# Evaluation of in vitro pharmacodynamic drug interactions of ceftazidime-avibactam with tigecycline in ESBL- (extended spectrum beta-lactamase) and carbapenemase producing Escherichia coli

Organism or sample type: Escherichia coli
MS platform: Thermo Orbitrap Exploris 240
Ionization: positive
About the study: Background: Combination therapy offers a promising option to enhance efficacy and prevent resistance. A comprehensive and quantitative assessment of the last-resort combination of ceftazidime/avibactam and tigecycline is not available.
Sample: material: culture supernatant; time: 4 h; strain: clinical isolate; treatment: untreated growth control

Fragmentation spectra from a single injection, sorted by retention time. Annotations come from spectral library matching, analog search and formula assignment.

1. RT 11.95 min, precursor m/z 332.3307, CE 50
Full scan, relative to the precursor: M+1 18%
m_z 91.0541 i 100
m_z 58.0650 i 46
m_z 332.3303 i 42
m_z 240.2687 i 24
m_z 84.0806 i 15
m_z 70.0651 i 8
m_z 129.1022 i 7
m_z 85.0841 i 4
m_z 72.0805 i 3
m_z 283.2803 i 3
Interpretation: Main product ions: 240.2687 C16H34N+, 91.0541 C7H7+, 84.0806 C5H10N+, 58.0650 C3H8N+. Composition C23H42N+; not identified further. Likely class: Benzene and substituted derivatives. (p = 1.00)

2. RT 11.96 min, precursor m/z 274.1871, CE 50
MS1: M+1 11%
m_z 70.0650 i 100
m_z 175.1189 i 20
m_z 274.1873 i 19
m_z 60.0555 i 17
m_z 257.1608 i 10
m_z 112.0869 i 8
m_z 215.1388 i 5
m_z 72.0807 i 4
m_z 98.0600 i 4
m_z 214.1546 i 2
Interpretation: Fragment formulas: 257.1608 C11H21N4O3+, 175.1189 C6H15N4O2+, 112.0869 C5H10N3+, 70.0650 C4H8N+. Composition C11H24N5O3+; not identified further. Likely class: Carboxylic acids and derivatives. (p = 1.00)

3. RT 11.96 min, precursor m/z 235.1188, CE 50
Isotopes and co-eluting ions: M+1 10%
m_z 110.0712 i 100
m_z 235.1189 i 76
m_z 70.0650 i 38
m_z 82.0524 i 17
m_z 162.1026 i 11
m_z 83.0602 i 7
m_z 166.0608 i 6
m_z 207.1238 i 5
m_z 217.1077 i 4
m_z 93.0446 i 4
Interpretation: Fragments: 207.1238 C10H15N4O+, 166.0608 C7H8N3O2+, 162.1026 C9H12N3+, 110.0712 C5H8N3+, 83.0602 C4H7N2+, 70.0650 C4H8N+. Putatively Cyclo(his-pro) (C11H14N4O2, [M+H]+): O=C1NC(Cc2cnc[nH]2)C(=O)N2CCCC12. Class: Organic acids and derivatives / Carboxylic acids and derivatives.

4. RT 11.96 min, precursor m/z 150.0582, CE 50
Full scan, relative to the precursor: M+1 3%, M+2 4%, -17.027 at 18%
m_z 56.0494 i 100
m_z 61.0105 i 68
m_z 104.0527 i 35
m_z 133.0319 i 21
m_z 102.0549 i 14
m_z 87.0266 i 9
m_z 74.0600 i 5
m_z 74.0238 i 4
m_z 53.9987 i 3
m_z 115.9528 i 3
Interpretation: Main product ions: 133.0319 C5H9O2S+, 104.0527 C4H10NS+, 61.0105 C2H5S+, 56.0494 C3H6N+. Methionine, C5H11NO2S, [M+H]+, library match (level 2). SMILES CSCCC(N)C(=O)O. Class: Organic acids and derivatives / Carboxylic acids and derivatives.

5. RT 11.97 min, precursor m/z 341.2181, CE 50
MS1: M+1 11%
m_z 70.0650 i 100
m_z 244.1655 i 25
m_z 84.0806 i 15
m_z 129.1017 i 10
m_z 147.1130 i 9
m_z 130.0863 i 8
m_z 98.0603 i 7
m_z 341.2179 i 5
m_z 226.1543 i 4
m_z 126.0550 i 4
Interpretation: Fragments: 244.1655 C11H22N3O3+, 147.1130 C6H15N2O2+, 130.0863 C6H12NO2+, 129.1017 C6H13N2O+, 84.0806 C5H10N+, 70.0650 C4H8N+. C16H28N4O4, seen as [M+H]+. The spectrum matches prolylprolyllysine, C1CCC(C(=O)N2CCCC2C(=O)NC(CCCCN)C(=O)O)N1 (MSI level 2). Compound class: Polypeptides.

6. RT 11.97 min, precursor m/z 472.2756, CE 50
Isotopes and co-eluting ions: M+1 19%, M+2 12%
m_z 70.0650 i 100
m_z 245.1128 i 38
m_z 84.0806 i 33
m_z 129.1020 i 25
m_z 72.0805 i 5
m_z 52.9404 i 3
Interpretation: Composition C21H38N5O7+; not identified further. (p = 1.00)

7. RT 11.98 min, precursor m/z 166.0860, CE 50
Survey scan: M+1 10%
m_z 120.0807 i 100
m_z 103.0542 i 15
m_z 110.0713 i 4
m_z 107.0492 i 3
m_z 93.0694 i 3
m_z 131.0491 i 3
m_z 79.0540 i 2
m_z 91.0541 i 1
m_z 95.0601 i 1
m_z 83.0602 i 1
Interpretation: Phenylalanine, C9H11NO2, [M+H]+, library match (level 2). SMILES NC(Cc1ccccc1)C(=O)O No standard was run, so an isomer is possible. Compound class: Organic acids and derivatives > Carboxylic acids and derivatives.

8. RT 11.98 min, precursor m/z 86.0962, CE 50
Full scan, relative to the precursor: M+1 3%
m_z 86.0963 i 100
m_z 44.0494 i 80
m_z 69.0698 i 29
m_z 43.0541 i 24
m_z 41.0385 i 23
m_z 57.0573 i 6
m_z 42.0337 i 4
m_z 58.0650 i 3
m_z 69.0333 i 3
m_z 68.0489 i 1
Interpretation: Assigned ions: 69.0698 C5H9+, 44.0494 C2H6N+, 43.0541 C3H7+. Composition C5H12N+; not identified further. (p = 1.00)

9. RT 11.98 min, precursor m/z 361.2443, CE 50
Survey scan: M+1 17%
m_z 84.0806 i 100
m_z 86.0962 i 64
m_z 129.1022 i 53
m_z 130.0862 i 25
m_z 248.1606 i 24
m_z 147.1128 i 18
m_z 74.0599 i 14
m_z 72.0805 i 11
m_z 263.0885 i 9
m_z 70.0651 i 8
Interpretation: Ion C16H33N4O5+, likely [M+H]+ of C16H32N4O5; structure open. Likely class: Polypeptides. (p = 0.99).
Structure candidates for C16H32N4O5 [M+H]+, most likely first: isoleucylthreonyllysine, CCC(C)C(N)C(=O)NC(C(=O)NC(CCCCN)C(=O)O)C(C)O 0.47; leucylthreonyllysine, CC(C)CC(N)C(=O)NC(C(=O)NC(CCCCN)C(=O)O)C(C)O 0.05; something else 0.48

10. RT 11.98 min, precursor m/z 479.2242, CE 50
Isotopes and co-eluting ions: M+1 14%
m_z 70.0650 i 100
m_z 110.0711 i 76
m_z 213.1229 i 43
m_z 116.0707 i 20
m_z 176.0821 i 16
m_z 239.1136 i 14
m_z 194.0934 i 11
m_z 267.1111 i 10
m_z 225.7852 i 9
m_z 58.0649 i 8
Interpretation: Ion C21H31N6O7+, likely [M+H]+ of C21H30N6O7; structure open. Likely class: Polypeptides. (p = 0.99)

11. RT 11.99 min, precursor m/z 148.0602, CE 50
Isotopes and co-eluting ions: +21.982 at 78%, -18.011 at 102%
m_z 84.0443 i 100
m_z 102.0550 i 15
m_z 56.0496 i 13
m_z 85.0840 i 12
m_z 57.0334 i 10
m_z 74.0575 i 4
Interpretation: Fragments: 102.0550 C4H8NO2+, 84.0443 C4H6NO+, 57.0334 C3H5O+, 56.0496 C3H6N+. Composition C5H10NO4+; not identified further. Likely class: Carboxylic acids and derivatives. May be an in-source fragment. (p = 1.00)

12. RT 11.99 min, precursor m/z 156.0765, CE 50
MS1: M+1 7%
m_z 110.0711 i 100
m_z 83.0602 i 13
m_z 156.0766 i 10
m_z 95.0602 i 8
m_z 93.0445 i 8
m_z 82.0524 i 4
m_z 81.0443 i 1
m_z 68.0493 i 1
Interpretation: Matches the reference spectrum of histidine. Formula C6H9N3O2, ion [M+H]+, structure NC(Cc1cnc[nH]1)C(=O)O. Compound class: Organic acids and derivatives > Carboxylic acids and derivatives.

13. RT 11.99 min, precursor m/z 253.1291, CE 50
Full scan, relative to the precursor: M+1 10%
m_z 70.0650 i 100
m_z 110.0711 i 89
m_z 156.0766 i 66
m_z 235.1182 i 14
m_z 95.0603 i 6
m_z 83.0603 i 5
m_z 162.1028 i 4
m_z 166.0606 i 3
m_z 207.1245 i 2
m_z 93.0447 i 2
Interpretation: Fragment formulas: 156.0766 C6H10N3O2+, 110.0711 C5H8N3+, 70.0650 C4H8N+. Composition C11H17N4O3+; not identified further. Likely class: Carboxylic acids and derivatives. (p = 1.00)

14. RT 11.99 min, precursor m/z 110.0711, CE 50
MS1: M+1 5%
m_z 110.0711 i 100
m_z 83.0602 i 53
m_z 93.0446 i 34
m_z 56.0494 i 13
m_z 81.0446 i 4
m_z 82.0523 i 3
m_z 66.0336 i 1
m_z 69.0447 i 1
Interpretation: Fragment formulas: 93.0446 C5H5N2+, 83.0602 C4H7N2+, 81.0446 C4H5N2+, 56.0494 C3H6N+. Composition C5H8N3+; not identified further. May be an in-source fragment. (p = 1.00)

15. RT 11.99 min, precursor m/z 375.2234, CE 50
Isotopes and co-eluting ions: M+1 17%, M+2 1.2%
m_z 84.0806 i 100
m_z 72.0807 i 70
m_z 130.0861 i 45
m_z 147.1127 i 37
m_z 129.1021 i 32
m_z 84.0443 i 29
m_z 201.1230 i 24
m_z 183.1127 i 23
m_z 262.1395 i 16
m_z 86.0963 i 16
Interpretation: Ion C16H31N4O6+, likely [M+H]+ of C16H30N4O6; structure open. Likely class: Polypeptides. (p = 1.00).
Structure candidates for C16H30N4O6 [M+H]+, most likely first: glutamylvalyllysine, CC(C)C(NC(=O)C(N)CCC(=O)O)C(=O)NC(CCCCN)C(=O)O 0.53; something else 0.47

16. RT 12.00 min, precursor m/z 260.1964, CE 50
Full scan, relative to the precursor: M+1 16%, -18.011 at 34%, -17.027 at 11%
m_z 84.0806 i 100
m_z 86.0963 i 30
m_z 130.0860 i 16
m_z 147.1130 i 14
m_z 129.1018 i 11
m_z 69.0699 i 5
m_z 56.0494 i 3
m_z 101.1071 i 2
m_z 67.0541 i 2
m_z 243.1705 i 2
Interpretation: H-Lys-Leu-OH, C12H25N3O3, [M+H]+, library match (level 2). SMILES OC(=O)C(CC(C)C)NC(=O)C(N)CCCCN The spectrum does not separate it from isoleucyl-lysine (CCC(C)C(N)C(=O)NC(CCCCN)C(=O)O). (Organic acids and derivatives / Carboxylic acids and derivatives)

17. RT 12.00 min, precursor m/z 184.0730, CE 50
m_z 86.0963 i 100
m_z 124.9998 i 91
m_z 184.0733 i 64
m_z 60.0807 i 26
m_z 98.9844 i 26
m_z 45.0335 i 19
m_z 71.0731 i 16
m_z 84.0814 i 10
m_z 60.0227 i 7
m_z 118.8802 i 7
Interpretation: Peaks explained: 124.9998 C2H6O4P+, 86.0963 C5H12N+, 60.0807 C3H10N+. Composition C5H15NO4P+; not identified further. (p = 1.00)

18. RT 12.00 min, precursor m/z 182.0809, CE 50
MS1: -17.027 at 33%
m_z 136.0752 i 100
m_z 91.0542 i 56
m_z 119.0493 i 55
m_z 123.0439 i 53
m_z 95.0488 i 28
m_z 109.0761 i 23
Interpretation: Losses: CH2O2 (formic acid (or H2O + CO)) to 136.0752. Marker ions: 136.0752 tyrosine immonium, 91.0542 benzyl/tropylium. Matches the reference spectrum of Tyrosine. Formula C9H11NO3, ion [M+H]+, structure NC(Cc1ccc(O)cc1)C(=O)O. Class: Organic acids and derivatives > Carboxylic acids and derivatives.

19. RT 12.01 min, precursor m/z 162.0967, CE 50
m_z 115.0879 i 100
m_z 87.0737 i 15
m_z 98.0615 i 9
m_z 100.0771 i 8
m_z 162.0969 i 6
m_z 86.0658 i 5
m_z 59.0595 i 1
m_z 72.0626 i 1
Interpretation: Not annotated.

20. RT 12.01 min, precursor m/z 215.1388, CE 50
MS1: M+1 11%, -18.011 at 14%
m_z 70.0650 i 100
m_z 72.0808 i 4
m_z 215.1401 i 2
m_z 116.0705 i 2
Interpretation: Composition C10H19N2O3+; not identified further. Likely class: Carboxylic acids and derivatives. May be an in-source fragment. (p = 1.00)

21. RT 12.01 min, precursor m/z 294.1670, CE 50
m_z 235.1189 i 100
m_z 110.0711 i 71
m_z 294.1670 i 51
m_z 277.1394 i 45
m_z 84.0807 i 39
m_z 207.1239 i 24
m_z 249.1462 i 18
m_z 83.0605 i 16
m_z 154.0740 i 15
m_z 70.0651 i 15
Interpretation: Ion C12H20N7O2+, likely [M+H]+ of C12H19N7O2; structure open. Likely class: Carboxylic acids and derivatives. (p = 0.94)

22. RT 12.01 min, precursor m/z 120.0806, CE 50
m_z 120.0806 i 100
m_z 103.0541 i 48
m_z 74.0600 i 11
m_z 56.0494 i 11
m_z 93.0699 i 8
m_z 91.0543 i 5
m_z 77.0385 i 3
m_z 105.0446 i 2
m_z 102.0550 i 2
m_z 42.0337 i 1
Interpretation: Composition C8H10N+; not identified further. May be an in-source fragment. (p = 1.00)

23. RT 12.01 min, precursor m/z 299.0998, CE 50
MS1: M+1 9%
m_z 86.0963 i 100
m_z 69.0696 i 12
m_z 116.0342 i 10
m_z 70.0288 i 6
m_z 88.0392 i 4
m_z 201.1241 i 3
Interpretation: Ion C9H20N2O7P+, likely [M+H]+ of C9H19N2O7P; structure open. Likely class: Carboxylic acids and derivatives. (p = 0.99).
Structure candidates for C9H19N2O7P [M+H]+, most likely first: CCC(C)C(N)C(=O)NC(COP(=O)(O)O)C(=O)O (in silico) 0.19; CC(C)CC(N)C(=O)NC(COP(=O)(O)O)C(=O)O (in silico) 0.04; something else 0.77

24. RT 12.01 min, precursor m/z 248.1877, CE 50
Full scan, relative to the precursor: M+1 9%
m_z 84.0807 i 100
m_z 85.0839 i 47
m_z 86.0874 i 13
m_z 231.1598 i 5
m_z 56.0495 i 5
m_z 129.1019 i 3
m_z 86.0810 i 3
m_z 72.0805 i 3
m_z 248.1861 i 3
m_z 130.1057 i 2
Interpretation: No confident match or formula.

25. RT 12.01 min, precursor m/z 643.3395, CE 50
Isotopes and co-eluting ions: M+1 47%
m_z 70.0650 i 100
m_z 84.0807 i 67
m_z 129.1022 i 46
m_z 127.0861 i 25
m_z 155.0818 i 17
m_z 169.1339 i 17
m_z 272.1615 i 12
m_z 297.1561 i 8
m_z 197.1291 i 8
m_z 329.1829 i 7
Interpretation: Ion C27H47N8O10+, likely [M+H]+ of C27H46N8O10; structure open. Likely class: Polypeptides. (p = 0.95)

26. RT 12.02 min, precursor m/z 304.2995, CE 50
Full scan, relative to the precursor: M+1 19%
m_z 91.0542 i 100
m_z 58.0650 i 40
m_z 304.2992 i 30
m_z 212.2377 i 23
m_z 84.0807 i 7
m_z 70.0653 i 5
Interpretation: Main product ions: 212.2377 C14H30N+, 91.0542 C7H7+, 58.0650 C3H8N+. Composition C21H38N+; not identified further. Likely class: Benzene and substituted derivatives. (p = 1.00)

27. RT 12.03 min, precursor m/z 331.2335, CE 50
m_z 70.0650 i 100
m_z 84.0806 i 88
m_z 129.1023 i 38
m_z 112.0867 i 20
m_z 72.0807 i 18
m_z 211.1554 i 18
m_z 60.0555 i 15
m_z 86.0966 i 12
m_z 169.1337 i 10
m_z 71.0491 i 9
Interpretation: Ion C15H31N4O4+, likely [M+H]+ of C15H30N4O4; structure open. (p = 0.91).
Structure candidates for C15H30N4O4 [M+H]+, most likely first: Lys-Ile-Ala, CCC(C)C(NC(=O)C(N)CCCCN)C(=O)NC(C)C(=O)O 0.18; Lys-Leu-Ala, CC(C)CC(NC(=O)C(N)CCCCN)C(=O)NC(C)C(=O)O 0.04; something else 0.78

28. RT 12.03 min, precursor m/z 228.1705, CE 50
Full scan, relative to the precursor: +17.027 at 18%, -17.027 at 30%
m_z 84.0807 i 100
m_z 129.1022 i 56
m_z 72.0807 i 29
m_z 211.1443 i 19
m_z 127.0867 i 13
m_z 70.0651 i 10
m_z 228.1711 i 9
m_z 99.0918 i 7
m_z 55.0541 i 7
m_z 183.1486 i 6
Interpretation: Composition C11H22N3O2+; not identified further. Likely class: Carboxylic acids and derivatives. (p = 0.98)

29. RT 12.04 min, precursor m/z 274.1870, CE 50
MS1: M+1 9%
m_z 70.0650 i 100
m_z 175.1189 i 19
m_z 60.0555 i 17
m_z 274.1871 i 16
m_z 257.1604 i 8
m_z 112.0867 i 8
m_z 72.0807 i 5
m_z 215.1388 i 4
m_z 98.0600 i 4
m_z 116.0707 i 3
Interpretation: Peaks explained: 257.1604 C11H21N4O3+, 215.1388 C10H19N2O3+, 175.1189 C6H15N4O2+, 112.0867 C5H10N3+, 72.0807 C4H10N+, 70.0650 C4H8N+. Composition C11H24N5O3+; not identified further. Likely class: Carboxylic acids and derivatives. (p = 1.00)

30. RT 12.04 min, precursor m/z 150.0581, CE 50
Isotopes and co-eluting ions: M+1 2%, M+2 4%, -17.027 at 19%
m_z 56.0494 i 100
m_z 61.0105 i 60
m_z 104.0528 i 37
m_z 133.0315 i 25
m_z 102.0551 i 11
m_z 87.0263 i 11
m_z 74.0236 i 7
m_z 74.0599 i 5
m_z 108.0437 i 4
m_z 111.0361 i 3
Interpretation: Assigned ions: 133.0315 C5H9O2S+, 104.0528 C4H10NS+, 102.0551 C4H8NO2+, 87.0263 C4H7S+, 61.0105 C2H5S+, 56.0494 C3H6N+. [M+H]+ of Methionine (C5H11NO2S); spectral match. CSCCC(N)C(=O)O. Belongs to Organic acids and derivatives / Carboxylic acids and derivatives.

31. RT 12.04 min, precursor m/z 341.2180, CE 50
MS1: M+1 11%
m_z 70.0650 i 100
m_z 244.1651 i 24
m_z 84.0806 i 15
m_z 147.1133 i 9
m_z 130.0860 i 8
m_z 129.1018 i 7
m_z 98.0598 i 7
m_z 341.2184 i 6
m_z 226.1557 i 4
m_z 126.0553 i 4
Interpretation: C16H28N4O4, seen as [M+H]+. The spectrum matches prolylprolyllysine, NCCCCC(NC(=O)C1CCCN1C(=O)C1CCCN1)C(=O)O (MSI level 2). A positional isomer or stereoisomer could give the same spectrum. Class: Organic Polymers > Polypeptides.

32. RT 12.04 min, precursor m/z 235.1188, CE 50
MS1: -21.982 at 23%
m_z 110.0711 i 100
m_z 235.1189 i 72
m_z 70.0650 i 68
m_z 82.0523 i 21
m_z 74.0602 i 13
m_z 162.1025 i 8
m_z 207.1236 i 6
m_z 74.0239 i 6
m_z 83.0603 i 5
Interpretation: Putatively Cyclo(his-pro) (C11H14N4O2, [M+H]+): O=C1NC(Cc2cnc[nH]2)C(=O)N2CCCC12. Compound class: Carboxylic acids and derivatives.

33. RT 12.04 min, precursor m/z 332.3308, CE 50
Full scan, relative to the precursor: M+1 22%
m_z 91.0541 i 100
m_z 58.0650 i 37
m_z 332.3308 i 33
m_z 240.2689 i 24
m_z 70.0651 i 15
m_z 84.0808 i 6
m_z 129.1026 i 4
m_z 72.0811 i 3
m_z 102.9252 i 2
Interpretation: Composition C23H42N+; not identified further. Likely class: Benzene and substituted derivatives. (p = 1.00)

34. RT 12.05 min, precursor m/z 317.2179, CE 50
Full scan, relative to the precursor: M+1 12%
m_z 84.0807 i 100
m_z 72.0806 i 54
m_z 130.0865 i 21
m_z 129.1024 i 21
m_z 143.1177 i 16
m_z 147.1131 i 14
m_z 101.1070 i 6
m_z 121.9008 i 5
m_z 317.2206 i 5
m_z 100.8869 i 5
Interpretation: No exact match. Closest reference: alanylprolyllysine, CC(N)C(=O)N1CCCC1C(=O)NC(CCCCN)C(=O)O ([M+H]+ 315.2027), shifted by +2.0157 (+H2). So [M+H]+ of C14H28N4O4. The link is tentative.

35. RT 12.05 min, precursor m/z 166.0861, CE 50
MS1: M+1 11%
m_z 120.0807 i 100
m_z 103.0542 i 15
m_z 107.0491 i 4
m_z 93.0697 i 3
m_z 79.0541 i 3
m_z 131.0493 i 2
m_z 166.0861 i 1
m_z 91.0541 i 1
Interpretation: Losses: CH2O2 (formic acid (or H2O + CO)) to 120.0807. Characteristic ions: 120.0807 phenylalanine immonium. Phenylalanine, C9H11NO2, [M+H]+, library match (level 2). SMILES NC(Cc1ccccc1)C(=O)O Isomers are not excluded. (Organic acids and derivatives / Carboxylic acids and derivatives)

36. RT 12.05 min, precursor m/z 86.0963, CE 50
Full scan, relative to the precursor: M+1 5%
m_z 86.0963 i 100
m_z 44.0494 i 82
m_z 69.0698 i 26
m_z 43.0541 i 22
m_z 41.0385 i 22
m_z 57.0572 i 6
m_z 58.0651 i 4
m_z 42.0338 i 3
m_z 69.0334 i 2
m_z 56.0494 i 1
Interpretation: Composition C5H12N+; not identified further. (p = 1.00)

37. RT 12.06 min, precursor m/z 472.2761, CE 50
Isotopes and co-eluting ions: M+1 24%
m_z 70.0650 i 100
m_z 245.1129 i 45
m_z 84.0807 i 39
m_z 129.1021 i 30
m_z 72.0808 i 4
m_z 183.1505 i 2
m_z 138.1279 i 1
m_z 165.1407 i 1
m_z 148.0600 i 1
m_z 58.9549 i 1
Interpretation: Fragments: 245.1129 C10H17N2O5+, 70.0650 C4H8N+. Composition C21H38N5O7+; not identified further. (p = 1.00)

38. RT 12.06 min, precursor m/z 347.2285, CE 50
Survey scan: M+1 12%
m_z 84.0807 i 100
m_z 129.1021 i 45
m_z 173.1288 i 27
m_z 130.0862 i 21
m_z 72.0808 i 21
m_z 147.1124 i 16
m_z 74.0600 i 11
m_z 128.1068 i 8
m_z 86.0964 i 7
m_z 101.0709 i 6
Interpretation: Ion C15H31N4O5+, likely [M+H]+ of C15H30N4O5; structure open. Likely class: Polypeptides. (p = 1.00).
Structure candidates for C15H30N4O5 [M+H]+, most likely first: threonylvalyllysine, CC(C)C(NC(=O)C(N)C(C)O)C(=O)NC(CCCCN)C(=O)O 0.49; something else 0.51
